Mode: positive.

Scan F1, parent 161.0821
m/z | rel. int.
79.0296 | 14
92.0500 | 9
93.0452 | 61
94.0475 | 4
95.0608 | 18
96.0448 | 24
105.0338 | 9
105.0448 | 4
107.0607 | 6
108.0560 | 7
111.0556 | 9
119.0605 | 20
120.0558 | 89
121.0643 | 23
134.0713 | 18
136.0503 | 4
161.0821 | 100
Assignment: Composition C8H9N4+; not identified further. It comes off at 4 s.
Fragment ions: 161.0821 precursor; 134.0713 C7H8N3+ (HCN lost); 121.0643 C6H7N3+•; 120.0558 C6H6N3+ (C2H3N lost); 119.0605 C7H7N2+ (CH2N2 lost); 108.0560 C5H6N3+ (C3H3N lost); 107.0607 C6H7N2+ (C2H2N2 lost); 105.0448 C6H5N2+ (C2H4N2 lost); 95.0608 C5H7N2+ (C3H2N2 lost); 93.0452 C5H5N2+ (C3H4N2 lost); 92.0500 C6H6N+ (C2H3N3 lost); 79.0296 C4H3N2+ (C4H6N2 lost)

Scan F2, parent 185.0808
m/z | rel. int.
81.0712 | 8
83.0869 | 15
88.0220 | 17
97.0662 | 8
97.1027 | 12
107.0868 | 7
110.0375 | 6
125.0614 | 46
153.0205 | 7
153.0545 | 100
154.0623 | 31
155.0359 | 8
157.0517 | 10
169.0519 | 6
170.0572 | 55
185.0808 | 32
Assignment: Ion C9H13O4+, likely [M+H]+ of C9H12O4; structure open. Class: Phenols. It comes off at 3 s.
Fragment ions: 185.0808 precursor; 170.0572 C8H10O4+•; 154.0623 C8H10O3+•; 153.0545 C8H9O3+ (CH4O lost)

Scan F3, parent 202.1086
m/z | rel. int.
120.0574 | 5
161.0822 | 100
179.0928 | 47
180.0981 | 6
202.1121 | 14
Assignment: Composition C10H12N5+; not identified further. It comes off at 6 s.
Fragment ions: 161.0822 C8H9N4+ (C2H3N lost)

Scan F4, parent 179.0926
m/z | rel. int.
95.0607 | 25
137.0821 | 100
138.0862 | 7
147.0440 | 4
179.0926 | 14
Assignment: Composition C8H11N4O+; not identified further. It comes off at 3 s.
Fragment ions: 179.0926 precursor; 137.0821 C6H9N4+ (C2H2O lost); 95.0607 C5H7N2+ (C3H4N2O lost)

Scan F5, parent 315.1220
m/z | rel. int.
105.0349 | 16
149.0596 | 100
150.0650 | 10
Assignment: Unassigned. It comes off at 3 s.

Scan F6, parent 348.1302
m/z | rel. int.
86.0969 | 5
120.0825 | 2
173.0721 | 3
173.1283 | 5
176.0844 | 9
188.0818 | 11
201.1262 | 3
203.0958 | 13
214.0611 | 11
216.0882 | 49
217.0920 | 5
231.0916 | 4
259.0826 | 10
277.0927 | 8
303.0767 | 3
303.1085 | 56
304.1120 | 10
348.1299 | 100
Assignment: Kinetin Riboside, OCC1OC(n2cnc3c(NCc4ccco4)ncnc32)C(O)C1O or a close isomer (C15H17N5O5, [M+H]+). It comes off at 33 s.
Possible structures for C15H17N5O5 [M+H]+ (probability): Kinetin Riboside, OCC1OC(n2cnc3c(NCc4ccco4)ncnc32)C(O)C1O (0.48); CC#Cc1nc(N)c2c(C(N)=O)cn(C3OC(CO)C(O)C3O)c2n1 (0.06); other (0.46)
Fragment ions: 348.1299 precursor; 303.1085 C14H15N4O4+ (CH3NO lost); 277.0927 C12H13N4O4+ (C3H5NO lost); 259.0826 C12H11N4O3+ (C3H7NO2 lost); 216.0882 C10H10N5O+; 214.0611 C11H8N3O2+; 188.0818 C10H10N3O+; 176.0844 C11H12O2+•; 173.0721 C10H9N2O+; 86.0969 C5H12N+

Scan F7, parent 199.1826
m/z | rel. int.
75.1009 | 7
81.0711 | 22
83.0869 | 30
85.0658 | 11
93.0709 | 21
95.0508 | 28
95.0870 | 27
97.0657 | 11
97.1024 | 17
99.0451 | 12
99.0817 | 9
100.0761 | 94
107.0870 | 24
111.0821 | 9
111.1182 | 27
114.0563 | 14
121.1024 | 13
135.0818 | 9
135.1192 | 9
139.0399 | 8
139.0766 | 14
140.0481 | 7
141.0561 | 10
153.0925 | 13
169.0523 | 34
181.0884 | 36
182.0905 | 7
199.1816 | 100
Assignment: Not annotated. It comes off at 30 s.

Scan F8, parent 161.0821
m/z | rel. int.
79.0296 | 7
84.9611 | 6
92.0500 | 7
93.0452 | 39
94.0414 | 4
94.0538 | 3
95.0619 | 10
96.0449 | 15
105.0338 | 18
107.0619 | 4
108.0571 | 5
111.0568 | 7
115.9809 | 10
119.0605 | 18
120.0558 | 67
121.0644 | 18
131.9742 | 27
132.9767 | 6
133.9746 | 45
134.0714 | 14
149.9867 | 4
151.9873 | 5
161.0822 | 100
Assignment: Composition C8H9N4+; not identified further. It comes off at 30 s.
Fragment ions: 161.0822 precursor; 134.0714 C7H8N3+ (HCN lost); 121.0644 C6H7N3+•; 120.0558 C6H6N3+ (C2H3N lost); 119.0605 C7H7N2+ (CH2N2 lost); 93.0452 C5H5N2+ (C3H4N2 lost); 92.0500 C6H6N+ (C2H3N3 lost); 79.0296 C4H3N2+ (C4H6N2 lost)

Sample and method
Listed for the study as a whole: Homo sapiens, environmental samples
Mass spectrometer: Orbitrap (Q-Exactive)
Preparation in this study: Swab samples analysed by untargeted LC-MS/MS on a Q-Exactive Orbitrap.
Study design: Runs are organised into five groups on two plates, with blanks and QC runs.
This injection: material: swab
